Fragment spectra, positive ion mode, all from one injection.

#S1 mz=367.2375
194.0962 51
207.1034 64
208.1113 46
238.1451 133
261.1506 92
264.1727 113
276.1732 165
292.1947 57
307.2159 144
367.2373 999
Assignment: [M+H]+ of Fumigaclavine C (C23H30N2O2); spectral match. C=CC(C)(C)c1[nH]c2cccc3c2c1CC1C3C(OC(C)=O)C(C)CN1C No standard was run, so an isomer is possible. Eluted at 208 s.
Assigned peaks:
367.2373 = precursor
307.2159 = C21H27N2+ (loss of C2H4O2)
276.1732 = C20H22N+ (loss of C3H9NO2)
264.1727 = C19H22N+ (loss of C4H9NO2)
238.1451 = C16H18N2+•
208.1113 = C15H14N+ (loss of C8H17NO2)
207.1034 = C15H13N+•

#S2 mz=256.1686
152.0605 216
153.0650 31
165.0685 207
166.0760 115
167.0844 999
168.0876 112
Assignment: Ion formula C17H22NO+; adduct and structure open. Class: Benzene and substituted derivatives. Eluted at 202 s.
Assigned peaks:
167.0844 = C13H11+ (loss of C4H11NO)
166.0760 = C13H10+•
152.0605 = C12H8+•

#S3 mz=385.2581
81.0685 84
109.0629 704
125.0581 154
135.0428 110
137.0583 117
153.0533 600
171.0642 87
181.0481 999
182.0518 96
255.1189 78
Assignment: C21H37O6+; most likely C21H36O6 as [M+H]+. No structure assigned. Eluted at 358 s.
Possible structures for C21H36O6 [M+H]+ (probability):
tributyl cyclohexane-1,2,3-tricarboxylate, CCCCOC(=O)C1CCCC(C(=O)OCCCC)C1C(=O)OCCCC 0.11
tributyl cyclohexane-1,2,4-tricarboxylate, CCCCOC(=O)C1CCC(C(=O)OCCCC)C(C(=O)OCCCC)C1 0.07
tributyl cyclohexane-1,3,5-tricarboxylate, CCCCOC(=O)C1CC(C(=O)OCCCC)CC(C(=O)OCCCC)C1 0.04
tris(2-methylpropyl) cyclohexane-1,2,3-tricarboxylate, CC(C)COC(=O)C1CCCC(C(=O)OCC(C)C)C1C(=O)OCC(C)C 0.03
none of these 0.75
Assigned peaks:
181.0481 = C9H9O4+
171.0642 = C8H11O4+
153.0533 = C8H9O3+
137.0583 = C8H9O2+
135.0428 = C8H7O2+
125.0581 = C7H9O2+
81.0685 = C6H9+

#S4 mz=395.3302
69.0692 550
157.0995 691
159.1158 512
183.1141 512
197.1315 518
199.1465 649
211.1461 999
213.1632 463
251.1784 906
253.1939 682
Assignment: Ion formula C28H43O+; adduct and structure open. Class: Steroids and steroid derivatives. Eluted at 355 s.
Possible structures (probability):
Cerevisterol, CC(C)C(C)C=CC(C)C1CCC2C3=CC(O)C4(O)CC(O)CCC4(C)C3CCC21C as [M+H-2H2O]+ 0.17
ergosta-5,7,22,24(28)-tetraen-3beta-ol, C=C(C=CC(C)C1CCC2C3=CC=C4CC(O)CCC4(C)C3CCC21C)C(C)C as [M+H]+ 0.14
2beta,3beta,12alpha-trihydroxyergosta-7,22-diene, CC(C)C(C)C=CC(C)C1CCC2C3=CCC4CC(O)C(O)CC4(C)C3CC(O)C21C as [M+H-2H2O]+ 0.06
none of these 0.63
Assigned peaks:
253.1939 = C19H25+ (loss of C9H18O)
251.1784 = C19H23+ (loss of C9H20O)
211.1461 = C16H19+ (loss of C12H24O)
199.1465 = C15H19+ (loss of C13H24O)
197.1315 = C15H17+ (loss of C13H26O)
159.1158 = C12H15+
157.0995 = C12H13+
69.0692 = C5H9+

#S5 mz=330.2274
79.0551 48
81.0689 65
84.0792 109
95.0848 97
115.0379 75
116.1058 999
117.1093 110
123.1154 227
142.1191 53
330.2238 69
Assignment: C17H32NO5+; most likely C17H31NO5 as [M+H]+. No structure assigned. Class: Fatty Acyls. Eluted at 158 s.
Possible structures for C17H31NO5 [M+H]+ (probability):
COCCN1C(C)(C)CC(OC(=O)CCCC(=O)O)CC1(C)C (in silico) 0.09
COCCN1C(C)(C)CC(OC(=O)CCC(=O)OC)CC1(C)C (in silico) 0.06
none of these 0.85
Assigned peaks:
330.2238 = precursor
123.1154 = C9H15+
116.1058 = C6H14NO+
115.0379 = C5H7O3+
95.0848 = C7H11+
84.0792 = C5H10N+
81.0689 = C6H9+

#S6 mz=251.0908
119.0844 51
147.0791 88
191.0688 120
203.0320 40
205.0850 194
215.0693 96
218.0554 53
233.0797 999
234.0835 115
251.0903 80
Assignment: [M+H]+ of C13H14O5: Citrinin, CC1=C2C(=COC(C)C2C)C(=O)C(C(=O)O)=C1O. Eluted at 234 s.
Possible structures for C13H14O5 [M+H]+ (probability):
Citrinin, CC1=C2C(=COC(C)C2C)C(=O)C(C(=O)O)=C1O 0.99
none of these 0.01
Assigned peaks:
251.0903 = precursor
233.0797 = C13H13O4+ (loss of H2O)
215.0693 = C13H11O3+ (loss of 2 H2O)
205.0850 = C12H13O3+ (loss of CH2O2)
191.0688 = C11H11O3+ (loss of C2H4O2)
147.0791 = C10H11O+ (loss of C3H4O4)
119.0844 = C9H11+ (loss of C4H4O5)

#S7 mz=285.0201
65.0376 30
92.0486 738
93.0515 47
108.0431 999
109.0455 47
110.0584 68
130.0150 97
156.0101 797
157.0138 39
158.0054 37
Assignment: Sulfachloropyridazine, C10H9ClN4O2S, [M+H]+, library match (level 2). SMILES Nc1ccc(S(=O)(=O)Nc2ccc(Cl)nn2)cc1. Eluted at 167 s.
Assigned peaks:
156.0101 = C6H6NO2S+ (loss of C4H4ClN3)
130.0150 = C4H5ClN3+ (loss of C6H5NO2S)
110.0584 = C6H8NO+ (loss of C4H2ClN3OS)
108.0431 = C6H6NO+ (loss of C4H4ClN3OS)
92.0486 = C6H6N+ (loss of C4H4ClN3O2S)
65.0376 = C5H5+

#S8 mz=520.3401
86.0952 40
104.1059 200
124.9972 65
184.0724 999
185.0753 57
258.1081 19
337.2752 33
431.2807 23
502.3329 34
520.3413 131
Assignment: lysophosphatidylcholine; LPC 18:2; C26H50NO7P; [M+H]+. The chain is known only by its carbons and double bonds. Eluted at 291 s.
Assigned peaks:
520.3413 = precursor
184.0724 = C5H15NO4P+
104.1059 = C5H14NO+

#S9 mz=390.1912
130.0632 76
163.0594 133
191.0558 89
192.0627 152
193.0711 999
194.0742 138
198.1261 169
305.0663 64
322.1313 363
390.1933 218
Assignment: Level 3: C22H23N5O2 | [M+H]+ | Roquefortine C or isomer | C=CC(C)(C)C12CC3C(O)=NC(=Cc4cnc[nH]4)C(=O)N3C1Nc1ccccc12. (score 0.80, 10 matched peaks). Eluted at 212 s.
Assigned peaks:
390.1933 = precursor
198.1261 = C14H16N+ (loss of C8H8N4O2)
193.0711 = C8H9N4O2+ (loss of C14H15N)
192.0627 = C8H8N4O2+•
191.0558 = C8H7N4O2+ (loss of C14H17N)
163.0594 = C7H7N4O+
130.0632 = C9H8N+

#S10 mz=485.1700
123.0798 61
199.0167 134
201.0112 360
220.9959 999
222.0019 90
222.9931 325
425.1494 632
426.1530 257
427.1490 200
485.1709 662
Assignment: Unassigned. Eluted at 318 s.

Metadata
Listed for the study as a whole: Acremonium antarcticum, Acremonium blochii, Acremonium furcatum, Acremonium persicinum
Acquired on: impact HD
Preparation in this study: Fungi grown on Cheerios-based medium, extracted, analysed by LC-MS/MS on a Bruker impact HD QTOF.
Run details: medium: Cheerios-based medium; method: LC-MS/MS, Bruker impact HD
Dataset: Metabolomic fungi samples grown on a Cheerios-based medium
